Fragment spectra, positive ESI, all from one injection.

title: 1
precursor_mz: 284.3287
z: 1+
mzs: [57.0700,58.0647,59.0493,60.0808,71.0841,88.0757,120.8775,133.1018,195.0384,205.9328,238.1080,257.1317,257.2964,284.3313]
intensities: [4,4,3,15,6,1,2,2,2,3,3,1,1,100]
annotation: ["C4H9+","C3H8N+",null,"C3H10N+",null,null,null,null,null,null,null,null,null,"C19H42N+ (precursor)"]
Composition C19H42N+; not identified further. Class: Organonitrogen compounds. RT = 1569 s

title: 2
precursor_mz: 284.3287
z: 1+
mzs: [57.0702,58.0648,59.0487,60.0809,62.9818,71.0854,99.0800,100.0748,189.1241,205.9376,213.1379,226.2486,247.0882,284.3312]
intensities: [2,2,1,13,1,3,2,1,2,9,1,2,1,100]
annotation: ["C4H9+","C3H8N+",null,"C3H10N+",null,"C5H11+",null,null,null,null,null,null,null,"C19H42N+ (precursor)"]
Composition C19H42N+; not identified further. Class: Organonitrogen compounds. RT = 1574 s

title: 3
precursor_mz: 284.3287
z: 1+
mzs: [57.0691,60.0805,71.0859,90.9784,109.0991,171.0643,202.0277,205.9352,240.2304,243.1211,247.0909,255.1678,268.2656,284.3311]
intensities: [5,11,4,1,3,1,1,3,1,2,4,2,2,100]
annotation: ["C4H9+","C3H10N+","C5H11+",null,null,null,null,null,null,null,null,null,null,"C19H42N+ (precursor)"]
Composition C19H42N+; not identified further. Class: Organonitrogen compounds. RT = 1580 s

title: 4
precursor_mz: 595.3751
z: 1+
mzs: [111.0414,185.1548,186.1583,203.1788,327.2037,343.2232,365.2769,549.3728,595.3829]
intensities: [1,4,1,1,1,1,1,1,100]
No annotation. RT = 1717 s

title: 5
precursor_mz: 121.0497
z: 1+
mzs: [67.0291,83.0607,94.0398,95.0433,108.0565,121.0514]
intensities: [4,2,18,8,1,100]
annotation: ["C3H3N2+ (loss of C2H2N2)",null,"C4H4N3+ (loss of HCN)",null,null,"C5H5N4+ (precursor)"]
C5H5N4+; most likely C5H4N4 as [M+H]+. No structure assigned. RT = 1727 s.
Possible structures for C5H4N4 [M+H]+ (probability): Purine, c1ncc2nc[nH]c2n1 (8%) | 1H-pyrrolo[2,3-d]imidazol-5-imine, N=C1C=c2[nH]cnc2=N1 (4%) | other (88%)

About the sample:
Source: Streptomyces sp.
Strain: CBMAI 2043
Medium: GYM
Material: mycelium
Dataset: Endophytic Streptomyces sp. CBMAI 2043
Repository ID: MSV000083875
